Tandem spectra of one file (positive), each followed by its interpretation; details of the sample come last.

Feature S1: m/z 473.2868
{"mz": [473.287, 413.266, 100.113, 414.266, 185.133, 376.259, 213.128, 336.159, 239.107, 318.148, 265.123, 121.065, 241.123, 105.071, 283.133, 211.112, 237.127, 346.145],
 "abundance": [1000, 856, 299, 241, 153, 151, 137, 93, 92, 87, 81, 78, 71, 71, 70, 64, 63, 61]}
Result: C26H42NaO6+; most likely C26H42O6 as [M+Na]+. No structure assigned. Class: Steroids and steroid derivatives. RT 11.7 min.

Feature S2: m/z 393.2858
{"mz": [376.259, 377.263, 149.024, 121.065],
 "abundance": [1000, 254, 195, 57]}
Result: Best ion formula, uncertain: C21H37N4O3+. RT 11.7 min.
Possible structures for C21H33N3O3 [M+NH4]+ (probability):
  CC(C)(C)C(=O)Nc1cc(NC(=O)C(C)(C)C)cc(NC(=O)C(C)(C)C)c1 25%
  something else 75%

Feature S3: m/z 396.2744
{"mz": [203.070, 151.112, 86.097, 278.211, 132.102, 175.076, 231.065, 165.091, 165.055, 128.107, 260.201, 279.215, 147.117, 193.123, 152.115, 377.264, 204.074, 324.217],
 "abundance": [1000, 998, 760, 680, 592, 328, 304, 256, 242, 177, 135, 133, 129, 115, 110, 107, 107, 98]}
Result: C22H38NO5+; most likely C22H37NO5 as [M+H]+. No structure assigned. Class: Carboxylic acids and derivatives. RT 11.7 min.

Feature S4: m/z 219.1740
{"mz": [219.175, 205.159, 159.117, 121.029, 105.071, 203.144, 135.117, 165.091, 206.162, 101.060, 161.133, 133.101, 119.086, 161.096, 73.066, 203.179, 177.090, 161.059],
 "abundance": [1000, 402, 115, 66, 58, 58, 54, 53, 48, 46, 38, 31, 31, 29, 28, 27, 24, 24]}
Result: Composition C15H23O+; not identified further. RT 12.0 min.
Possible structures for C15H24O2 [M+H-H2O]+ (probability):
  2,6-di-tert-butyl-4-methoxyphenol, COc1cc(C(C)(C)C)c(O)c(C(C)(C)C)c1 12%
  3,5-Di-tert-butyl-4-hydroxybenzyl alcohol, CC(C)(C)c1cc(CO)cc(C(C)(C)C)c1O 10%
  something else 78%

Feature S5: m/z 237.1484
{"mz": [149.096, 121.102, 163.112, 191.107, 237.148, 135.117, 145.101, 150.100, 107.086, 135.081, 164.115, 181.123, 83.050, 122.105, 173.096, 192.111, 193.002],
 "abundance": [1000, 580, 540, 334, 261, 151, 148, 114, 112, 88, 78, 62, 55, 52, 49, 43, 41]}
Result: Composition C14H21O3+; not identified further. RT 11.7 min.

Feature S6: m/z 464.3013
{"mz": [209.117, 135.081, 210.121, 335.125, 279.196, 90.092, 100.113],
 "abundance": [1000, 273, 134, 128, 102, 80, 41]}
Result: C26H42NO6+; most likely C26H38O6 as [M+NH4]+. No structure assigned. Class: Benzene and substituted derivatives. RT 11.7 min.

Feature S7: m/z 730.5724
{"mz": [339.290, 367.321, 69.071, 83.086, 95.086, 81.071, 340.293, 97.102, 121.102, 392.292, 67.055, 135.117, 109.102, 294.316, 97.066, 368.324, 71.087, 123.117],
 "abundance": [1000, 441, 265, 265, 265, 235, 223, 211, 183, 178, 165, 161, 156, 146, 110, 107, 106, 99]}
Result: Composition C41H81NO7P+; not identified further. Class: Glycerophospholipids. RT 12.0 min.

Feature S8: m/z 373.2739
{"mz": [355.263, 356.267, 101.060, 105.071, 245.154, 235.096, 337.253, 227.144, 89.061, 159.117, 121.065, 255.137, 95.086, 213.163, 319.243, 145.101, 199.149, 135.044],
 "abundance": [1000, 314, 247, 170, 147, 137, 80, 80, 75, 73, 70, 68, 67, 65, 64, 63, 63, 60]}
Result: [M+H-2H2O]+ of C24H40O5: cholic acid, CC(CCC(=O)O)C1CCC2C3C(O)CC4CC(O)CCC4(C)C3CC(O)C12C, or an isomer much like it. Class: Steroids and steroid derivatives. RT 11.7 min.
Possible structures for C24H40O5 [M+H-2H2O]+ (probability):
  cholic acid, CC(CCC(=O)O)C1CCC2C3C(O)CC4CC(O)CCC4(C)C3CC(O)C12C 44%
  CC(CCC(=O)O)C1CC2C3C(O)CC4CC(O)CCC4(C)C3CC(O)C2(C)C1 5%
  3alpha,12alpha,15alpha-Trihydroxy-5beta-cholan-24-oic Acid, CC(CCC(=O)O)C1CC(O)C2C3CCC4CC(O)CCC4(C)C3CC(O)C12C 5%
  avicholic acid, CC(CCC(=O)O)C1C(O)CC2C3C(O)CC4CC(O)CCC4(C)C3CCC21C 4%
  CC(C(=O)O)C(C)C1CCC2C3C(O)CC4CC(O)CCC4(C)C3CC(O)C12C 3%
  something else 39%

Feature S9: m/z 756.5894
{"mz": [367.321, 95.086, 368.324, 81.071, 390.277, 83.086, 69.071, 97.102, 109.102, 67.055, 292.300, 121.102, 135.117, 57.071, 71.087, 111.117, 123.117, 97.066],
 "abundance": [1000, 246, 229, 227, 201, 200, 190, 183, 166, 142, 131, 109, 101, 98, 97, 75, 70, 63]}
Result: C43H83NO7P+; most likely C43H82NO7P as [M+H]+. No structure assigned. Class: Glycerophospholipids. RT 12.0 min.

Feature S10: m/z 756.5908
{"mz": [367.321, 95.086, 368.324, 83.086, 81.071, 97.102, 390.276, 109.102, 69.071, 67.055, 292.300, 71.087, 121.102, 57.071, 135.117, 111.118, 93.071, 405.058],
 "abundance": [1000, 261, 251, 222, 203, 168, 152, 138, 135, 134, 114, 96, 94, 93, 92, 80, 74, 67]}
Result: C43H83NO7P+; most likely C43H82NO7P as [M+H]+. No structure assigned. Class: Glycerophospholipids. RT 11.7 min.

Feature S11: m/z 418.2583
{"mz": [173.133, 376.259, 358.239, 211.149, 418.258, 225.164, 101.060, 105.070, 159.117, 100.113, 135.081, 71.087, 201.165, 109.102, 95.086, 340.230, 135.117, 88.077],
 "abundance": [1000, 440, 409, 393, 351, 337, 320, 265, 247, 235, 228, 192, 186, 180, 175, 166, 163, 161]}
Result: Composition C24H36NO5+; not identified further. RT 11.9 min.

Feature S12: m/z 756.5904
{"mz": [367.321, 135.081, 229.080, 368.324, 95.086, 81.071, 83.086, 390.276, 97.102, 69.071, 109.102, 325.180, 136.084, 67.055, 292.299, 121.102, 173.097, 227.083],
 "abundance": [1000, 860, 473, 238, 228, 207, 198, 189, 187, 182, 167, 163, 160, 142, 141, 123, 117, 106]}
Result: C43H83NO7P+; most likely C43H82NO7P as [M+H]+. No structure assigned. Class: Glycerophospholipids. RT 11.9 min.

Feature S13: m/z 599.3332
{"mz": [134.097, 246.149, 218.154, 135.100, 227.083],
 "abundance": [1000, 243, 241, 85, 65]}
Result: No confident match or formula. RT 11.8 min.

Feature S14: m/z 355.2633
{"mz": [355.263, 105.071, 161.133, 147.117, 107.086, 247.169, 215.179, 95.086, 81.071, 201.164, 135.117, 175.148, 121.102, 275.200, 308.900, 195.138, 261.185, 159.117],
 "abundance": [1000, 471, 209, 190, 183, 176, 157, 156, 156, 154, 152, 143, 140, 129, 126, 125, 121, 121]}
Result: Composition C24H35O2+; not identified further. RT 11.7 min.

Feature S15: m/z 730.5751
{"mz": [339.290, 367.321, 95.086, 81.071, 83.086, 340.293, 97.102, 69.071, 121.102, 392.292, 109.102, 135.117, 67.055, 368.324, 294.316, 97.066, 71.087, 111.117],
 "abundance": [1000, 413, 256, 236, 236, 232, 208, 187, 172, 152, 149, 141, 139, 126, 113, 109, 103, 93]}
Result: Composition C41H81NO7P+; not identified further. Class: Glycerophospholipids. RT 11.8 min.

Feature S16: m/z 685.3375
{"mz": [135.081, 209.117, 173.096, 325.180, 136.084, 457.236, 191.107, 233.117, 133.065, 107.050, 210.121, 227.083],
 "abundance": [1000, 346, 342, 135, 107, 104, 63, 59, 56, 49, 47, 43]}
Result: Not annotated. RT 11.8 min.

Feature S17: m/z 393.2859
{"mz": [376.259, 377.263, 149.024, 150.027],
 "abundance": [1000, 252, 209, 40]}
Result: Best ion formula, uncertain: C21H37N4O3+. RT 11.9 min.
Possible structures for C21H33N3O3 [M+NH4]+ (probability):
  CC(C)(C)C(=O)Nc1cc(NC(=O)C(C)(C)C)cc(NC(=O)C(C)(C)C)c1 25%
  something else 75%

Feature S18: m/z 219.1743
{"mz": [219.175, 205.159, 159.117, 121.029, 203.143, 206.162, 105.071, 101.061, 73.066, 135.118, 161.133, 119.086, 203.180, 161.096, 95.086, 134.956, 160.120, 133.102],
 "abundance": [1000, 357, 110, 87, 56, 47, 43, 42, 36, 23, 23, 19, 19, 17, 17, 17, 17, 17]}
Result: Composition C15H23O+; not identified further. RT 11.9 min.
Possible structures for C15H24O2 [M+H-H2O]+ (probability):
  2,6-di-tert-butyl-4-methoxyphenol, COc1cc(C(C)(C)C)c(O)c(C(C)(C)C)c1 12%
  3,5-Di-tert-butyl-4-hydroxybenzyl alcohol, CC(C)(C)c1cc(CO)cc(C(C)(C)C)c1O 10%
  something else 78%

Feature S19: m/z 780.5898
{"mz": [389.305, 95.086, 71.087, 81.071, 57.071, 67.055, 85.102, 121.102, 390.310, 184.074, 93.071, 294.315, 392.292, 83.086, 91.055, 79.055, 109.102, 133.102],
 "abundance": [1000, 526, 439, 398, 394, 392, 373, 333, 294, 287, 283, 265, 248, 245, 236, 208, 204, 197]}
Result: Composition C45H83NO7P+; not identified further. Class: Glycerophospholipids. RT 12.0 min.

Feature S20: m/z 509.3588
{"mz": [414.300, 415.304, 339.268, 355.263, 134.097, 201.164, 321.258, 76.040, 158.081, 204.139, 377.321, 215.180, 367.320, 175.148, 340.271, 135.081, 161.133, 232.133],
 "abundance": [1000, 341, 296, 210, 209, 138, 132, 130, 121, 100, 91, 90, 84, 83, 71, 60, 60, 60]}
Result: C28H49N2O6+; most likely C28H45NO6 as [M+NH4]+. No structure assigned. Class: Steroids and steroid derivatives. RT 11.9 min.
Possible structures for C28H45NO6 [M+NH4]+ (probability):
  CC(=O)OC1CCC2(C)C(C1)CC(O)C1C2CCC2(C)C(C(C)CCC(=O)NCC(=O)O)CCC12 (in silico) 10%
  CC(=O)OC1CC2CC(O)CCC2(C)C2CCC3(C)C(C(C)CCC(=O)NCC(=O)O)CCC3C12 (in silico) 3%
  something else 87%

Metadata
Sample origin: Fusarium fujikuroi
Mass spectrometer: Q Exactive
Treatment: unconditioned medium control
Medium: low-nitrogen ICI medium (6 mM NH4NO3)
Material: culture extract
Title: Fusarium
